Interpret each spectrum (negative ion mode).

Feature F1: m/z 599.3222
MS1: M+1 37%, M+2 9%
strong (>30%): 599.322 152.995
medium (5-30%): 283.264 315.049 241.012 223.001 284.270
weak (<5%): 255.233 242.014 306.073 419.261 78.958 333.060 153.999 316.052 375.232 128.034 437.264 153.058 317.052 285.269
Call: Level 3: LPI 18:0 | C27H53O12P | [M-H]-. Observed at 402 s.
Annotated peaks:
- 152.995 C3H6O5P-
- 223.001 C6H8O7P-
- 255.233 C16H31O2-
- 283.264 C18H35O2-
- 599.322 C27H52O12P- (precursor)

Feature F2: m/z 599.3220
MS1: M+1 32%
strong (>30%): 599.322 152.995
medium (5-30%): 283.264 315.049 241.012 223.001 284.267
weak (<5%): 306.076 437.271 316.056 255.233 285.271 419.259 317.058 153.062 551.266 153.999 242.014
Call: LPI 18:0, C27H53O12P, [M-H]-; lysophosphatidylinositol by its class-specific fragments. Branching and the place of the chain on the backbone are not determined. Observed at 404 s.
Annotated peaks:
- 152.995 C3H6O5P-
- 223.001 C6H8O7P-
- 241.012 C6H10O8P-
- 283.264 C18H35O2-
- 437.271 C21H42O7P- (C6H10O5 lost)
- 599.322 C27H52O12P- (precursor)

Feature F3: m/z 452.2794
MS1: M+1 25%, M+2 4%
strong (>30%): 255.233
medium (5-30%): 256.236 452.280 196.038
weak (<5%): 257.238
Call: Lipid: LPE 16:0 (C21H44NO7P, [M-H]-). Observed at 404 s.
Annotated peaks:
- 196.038 C5H11NO5P-
- 255.233 C16H31O2- (C5H12NO5P lost)
- 452.280 C21H43NO7P- (precursor)

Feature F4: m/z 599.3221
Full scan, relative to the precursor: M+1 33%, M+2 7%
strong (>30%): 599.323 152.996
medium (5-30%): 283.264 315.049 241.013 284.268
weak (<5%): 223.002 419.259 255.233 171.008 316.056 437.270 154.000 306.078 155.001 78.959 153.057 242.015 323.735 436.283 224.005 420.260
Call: LPI 18:0, C27H53O12P, [M-H]-; lysophosphatidylinositol by its class-specific fragments. Observed at 405 s.
Annotated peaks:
- 152.996 C3H6O5P-
- 223.002 C6H8O7P-
- 255.233 C16H31O2-
- 283.264 C18H35O2-
- 419.259 C21H40O6P- (C6H12O6 lost)
- 437.270 C21H42O7P- (C6H10O5 lost)
- 599.323 C27H52O12P- (precursor)

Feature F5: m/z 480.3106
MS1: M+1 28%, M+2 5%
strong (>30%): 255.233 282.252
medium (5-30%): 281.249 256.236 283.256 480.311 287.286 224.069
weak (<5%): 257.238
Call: Composition C23H47NO7P-; not identified further. Estimated probability 0.98. Observed at 405 s.
Annotated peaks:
- 224.069 C7H15NO5P-
- 255.233 C16H31O2-
- 281.249 C18H33O2- (C5H14NO5P lost)
- 480.311 C23H47NO7P- (precursor)

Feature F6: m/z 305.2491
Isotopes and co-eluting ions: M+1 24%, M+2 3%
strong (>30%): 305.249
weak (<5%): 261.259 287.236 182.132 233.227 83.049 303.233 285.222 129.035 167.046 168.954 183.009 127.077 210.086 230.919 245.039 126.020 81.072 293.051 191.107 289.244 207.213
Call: Ion C20H33O2-, likely [M-H]- of C20H34O2; structure open. Class: Fatty Acyls. Estimated probability 0.89. Observed at 406 s.
Annotated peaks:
- 81.072 C6H9-
- 83.049 C5H7O-
- 127.077 C7H11O2- (C13H22 lost)
- 191.107 C12H15O2- (C8H18 lost)
- 207.213 C15H27- (C5H6O2 lost)
- 233.227 C17H29- (C3H4O2 lost)
- 261.259 C19H33- (CO2 lost)
- 287.236 C20H31O- (H2O lost)
- 305.249 C20H33O2- (precursor)

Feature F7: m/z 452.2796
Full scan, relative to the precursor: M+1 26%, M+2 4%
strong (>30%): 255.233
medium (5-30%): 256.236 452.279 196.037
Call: LPE 16:0, C21H44NO7P, [M-H]-; lysophosphatidylethanolamine by its class-specific fragments. Branching and the place of the chain on the backbone are not determined. Observed at 408 s.
Annotated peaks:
- 196.037 C5H11NO5P-
- 255.233 C16H31O2- (C5H12NO5P lost)
- 452.279 C21H43NO7P- (precursor)

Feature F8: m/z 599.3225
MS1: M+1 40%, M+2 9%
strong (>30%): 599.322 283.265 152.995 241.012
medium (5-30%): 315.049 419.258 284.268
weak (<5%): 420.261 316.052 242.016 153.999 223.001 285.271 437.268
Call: LPI 18:0, C27H53O12P, [M-H]-; lysophosphatidylinositol by its class-specific fragments. Branching and the place of the chain on the backbone are not determined. Observed at 408 s.
Annotated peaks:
- 152.995 C3H6O5P-
- 241.012 C6H10O8P-
- 283.265 C18H35O2-
- 419.258 C21H40O6P- (C6H12O6 lost)
- 599.322 C27H52O12P- (precursor)

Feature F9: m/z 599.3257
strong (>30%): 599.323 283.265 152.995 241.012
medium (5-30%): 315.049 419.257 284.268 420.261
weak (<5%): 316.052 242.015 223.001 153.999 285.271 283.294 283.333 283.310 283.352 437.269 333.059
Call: Lipid LPI 18:0 (C27H53O12P, [M-H]-), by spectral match. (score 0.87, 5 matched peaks). Observed at 409 s.
Annotated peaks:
- 152.995 C3H6O5P-
- 241.012 C6H10O8P-
- 283.265 C18H35O2-
- 599.323 C27H52O12P- (precursor)

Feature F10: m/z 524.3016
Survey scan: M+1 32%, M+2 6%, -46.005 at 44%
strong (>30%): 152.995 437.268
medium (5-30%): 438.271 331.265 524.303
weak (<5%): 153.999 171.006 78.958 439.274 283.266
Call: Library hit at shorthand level: LPS 18:0 | C24H48NO9P | [M-H]-. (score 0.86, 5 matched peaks). Observed at 412 s.
Annotated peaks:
- 78.958 O3P-
- 152.995 C3H6O5P-
- 171.006 C3H8O6P-
- 283.266 C18H35O2-
- 437.268 C21H42O7P- (C3H5NO2 lost)
- 524.303 C24H47NO9P- (precursor)

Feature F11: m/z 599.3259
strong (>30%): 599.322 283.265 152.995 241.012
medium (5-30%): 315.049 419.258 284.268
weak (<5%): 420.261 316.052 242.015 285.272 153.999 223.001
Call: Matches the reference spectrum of LPI 18:0: C27H53O12P, ion [M-H]-. Belongs to lysophosphatidylinositol. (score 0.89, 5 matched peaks). Observed at 413 s.
Annotated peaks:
- 152.995 C3H6O5P-
- 241.012 C6H10O8P-
- 283.265 C18H35O2-
- 599.322 C27H52O12P- (precursor)

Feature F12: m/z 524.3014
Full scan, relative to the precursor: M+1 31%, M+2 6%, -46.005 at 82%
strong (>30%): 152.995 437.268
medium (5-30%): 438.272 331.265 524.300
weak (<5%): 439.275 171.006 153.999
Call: Level 3: C24H48NO9P | [M-H]- | LPS 18:0 or isomer. Branching and the place of the chain on the backbone are not determined. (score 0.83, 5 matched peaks). Observed at 413 s.
Annotated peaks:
- 152.995 C3H6O5P-
- 171.006 C3H8O6P-
- 437.268 C21H42O7P- (C3H5NO2 lost)
- 524.300 C24H47NO9P- (precursor)

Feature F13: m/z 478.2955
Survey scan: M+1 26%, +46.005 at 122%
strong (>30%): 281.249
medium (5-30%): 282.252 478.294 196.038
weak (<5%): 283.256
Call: lysophosphatidylethanolamine; LPE 18:1; C23H46NO7P; [M-H]-. The chain is known only by its carbons and double bonds. Observed at 414 s.
Annotated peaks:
- 196.038 C5H11NO5P-
- 281.249 C18H33O2- (C5H12NO5P lost)
- 478.294 C23H45NO7P- (precursor)

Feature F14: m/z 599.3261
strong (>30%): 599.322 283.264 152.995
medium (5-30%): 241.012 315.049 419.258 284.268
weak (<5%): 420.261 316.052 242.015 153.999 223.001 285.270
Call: [M-H]- of LPI 18:0, C27H53O12P; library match, given at the level the spectrum supports. The spectrum gives chain length, not branching or attachment site. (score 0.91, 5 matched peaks). Observed at 415 s.
Annotated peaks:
- 152.995 C3H6O5P-
- 241.012 C6H10O8P-
- 283.264 C18H35O2-
- 599.322 C27H52O12P- (precursor)

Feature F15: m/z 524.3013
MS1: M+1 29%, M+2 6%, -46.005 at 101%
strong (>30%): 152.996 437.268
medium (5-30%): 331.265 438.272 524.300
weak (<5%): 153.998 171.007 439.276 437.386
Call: C24H48NO9P, [M-H]-: LPS 18:0 or an isomer (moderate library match). Compound class: lysophosphatidylserine. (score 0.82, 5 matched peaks). Observed at 415 s.
Annotated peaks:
- 152.996 C3H6O5P-
- 171.007 C3H8O6P-
- 437.268 C21H42O7P- (C3H5NO2 lost)
- 524.300 C24H47NO9P- (precursor)

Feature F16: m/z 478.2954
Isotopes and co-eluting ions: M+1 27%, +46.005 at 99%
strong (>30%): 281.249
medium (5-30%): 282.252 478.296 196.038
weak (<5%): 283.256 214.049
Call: lysophosphatidylethanolamine; LPE 18:1; C23H46NO7P; [M-H]-. Observed at 416 s.
Annotated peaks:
- 196.038 C5H11NO5P-
- 281.249 C18H33O2- (C5H12NO5P lost)
- 478.296 C23H45NO7P- (precursor)

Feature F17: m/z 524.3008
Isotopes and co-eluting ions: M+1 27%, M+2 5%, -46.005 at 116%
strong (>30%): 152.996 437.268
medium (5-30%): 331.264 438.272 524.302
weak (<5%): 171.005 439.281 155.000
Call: Composition C24H47NO9P-; not identified further. Class: Glycerophospholipids. Estimated probability 1.00. Observed at 417 s.
Annotated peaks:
- 152.996 C3H6O5P-
- 331.264 C22H35O2- (C2H12NO7P lost)
- 437.268 C21H42O7P- (C3H5NO2 lost)
- 524.302 C24H47NO9P- (precursor)

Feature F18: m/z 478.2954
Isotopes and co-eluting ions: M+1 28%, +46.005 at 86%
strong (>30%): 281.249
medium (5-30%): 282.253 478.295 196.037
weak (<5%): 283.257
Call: Level 3: LPE 18:1 | C23H46NO7P | [M-H]-. The chain is known only by its carbons and double bonds. Observed at 417 s.
Annotated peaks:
- 196.037 C5H11NO5P-
- 281.249 C18H33O2- (C5H12NO5P lost)
- 478.295 C23H45NO7P- (precursor)

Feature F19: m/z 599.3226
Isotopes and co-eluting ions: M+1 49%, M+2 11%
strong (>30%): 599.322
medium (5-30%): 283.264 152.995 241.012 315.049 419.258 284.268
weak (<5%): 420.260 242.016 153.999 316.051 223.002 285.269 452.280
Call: Fragments are those of a lysophosphatidylinositol. Mass fits LPI 18:0, C27H53O12P, as [M-H]-. The spectrum gives chain length, not branching or attachment site. Observed at 418 s.
Annotated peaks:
- 152.995 C3H6O5P-
- 241.012 C6H10O8P-
- 283.264 C18H35O2-
- 419.258 C21H40O6P- (C6H12O6 lost)
- 599.322 C27H52O12P- (precursor)

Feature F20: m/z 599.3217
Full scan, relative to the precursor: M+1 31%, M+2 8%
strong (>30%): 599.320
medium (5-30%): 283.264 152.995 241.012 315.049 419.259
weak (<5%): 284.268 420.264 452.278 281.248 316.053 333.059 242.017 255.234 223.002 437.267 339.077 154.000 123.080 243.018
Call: lysophosphatidylinositol; LPI 18:0; C27H53O12P; [M-H]-. The spectrum gives chain length, not branching or attachment site. Observed at 420 s.
Annotated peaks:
- 152.995 C3H6O5P-
- 241.012 C6H10O8P-
- 255.234 C16H31O2-
- 281.248 C18H33O2-
- 283.264 C18H35O2-
- 333.059 C9H18O11P-
- 419.259 C21H40O6P- (C6H12O6 lost)
- 599.320 C27H52O12P- (precursor)

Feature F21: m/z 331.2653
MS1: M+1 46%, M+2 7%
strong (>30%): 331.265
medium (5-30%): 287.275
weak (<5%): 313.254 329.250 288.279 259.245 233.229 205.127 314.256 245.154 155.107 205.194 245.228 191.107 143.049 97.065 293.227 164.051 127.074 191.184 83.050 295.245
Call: Ion C22H35O2-, likely [M-H]- of C22H36O2; structure open. Estimated probability 0.93. Observed at 424 s.
Annotated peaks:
- 83.050 C5H7O-
- 97.065 C6H9O-
- 143.049 C10H7O- (C12H28O lost)
- 155.107 C9H15O2- (C13H20 lost)
- 191.107 C12H15O2- (C10H20 lost)
- 205.194 C15H25- (C7H10O2 lost)
- 233.229 C17H29- (C5H6O2 lost)
- 245.154 C16H21O2- (C6H14 lost)
- 245.228 C18H29- (C4H6O2 lost)
- 259.245 C19H31- (C3H4O2 lost)
- 287.275 C21H35- (CO2 lost)
- 295.245 C22H31- (2 H2O lost)
- 313.254 C22H33O- (H2O lost)
- 331.265 C22H35O2- (precursor)

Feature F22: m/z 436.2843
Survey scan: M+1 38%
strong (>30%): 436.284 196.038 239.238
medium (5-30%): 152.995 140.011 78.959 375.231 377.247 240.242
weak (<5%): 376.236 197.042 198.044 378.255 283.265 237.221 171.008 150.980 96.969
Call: Composition C21H43NO6P-; not identified further. Class: Glycerophospholipids. Estimated probability 1.00. Observed at 424 s.
Annotated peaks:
- 78.959 O3P-
- 140.011 C2H7NO4P-
- 152.995 C3H6O5P-
- 196.038 C5H11NO5P-
- 239.238 C16H31O- (C5H12NO5P lost)
- 375.231 C19H36O5P- (C2H7NO lost)
- 377.247 C19H38O5P- (C2H5NO lost)
- 436.284 C21H43NO6P- (precursor)

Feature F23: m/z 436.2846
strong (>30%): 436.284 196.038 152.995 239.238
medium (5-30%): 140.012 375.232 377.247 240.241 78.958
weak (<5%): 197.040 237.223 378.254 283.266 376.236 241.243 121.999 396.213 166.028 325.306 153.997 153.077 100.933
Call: Composition C21H43NO6P-; not identified further. Estimated probability 1.00. Observed at 426 s.
Annotated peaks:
- 78.958 O3P-
- 140.012 C2H7NO4P-
- 152.995 C3H6O5P-
- 196.038 C5H11NO5P-
- 237.223 C16H29O- (C5H14NO5P lost)
- 239.238 C16H31O- (C5H12NO5P lost)
- 283.266 C18H35O2- (C3H8NO4P lost)
- 375.232 C19H36O5P- (C2H7NO lost)
- 377.247 C19H38O5P- (C2H5NO lost)
- 436.284 C21H43NO6P- (precursor)

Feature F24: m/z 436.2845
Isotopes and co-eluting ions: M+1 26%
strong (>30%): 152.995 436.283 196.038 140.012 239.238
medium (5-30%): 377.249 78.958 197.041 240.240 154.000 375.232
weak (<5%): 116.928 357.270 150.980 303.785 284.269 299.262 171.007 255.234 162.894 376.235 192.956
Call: Composition C21H43NO6P-; not identified further. Estimated probability 1.00. Observed at 428 s.
Annotated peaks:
- 78.958 O3P-
- 140.012 C2H7NO4P-
- 152.995 C3H6O5P-
- 196.038 C5H11NO5P-
- 239.238 C16H31O- (C5H12NO5P lost)
- 375.232 C19H36O5P- (C2H7NO lost)
- 377.249 C19H38O5P- (C2H5NO lost)
- 436.283 C21H43NO6P- (precursor)

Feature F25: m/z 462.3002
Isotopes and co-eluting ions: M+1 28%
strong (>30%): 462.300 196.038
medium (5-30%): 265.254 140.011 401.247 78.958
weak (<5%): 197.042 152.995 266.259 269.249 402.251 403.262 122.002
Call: Composition C23H45NO6P-; not identified further. Estimated probability 0.99. Observed at 429 s.
Annotated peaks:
- 78.958 O3P-
- 140.011 C2H7NO4P-
- 152.995 C3H6O5P-
- 196.038 C5H11NO5P-
- 265.254 C18H33O- (C5H12NO5P lost)
- 269.249 C17H33O2- (C6H12NO4P lost)
- 401.247 C21H38O5P- (C2H7NO lost)
- 462.300 C23H45NO6P- (precursor)
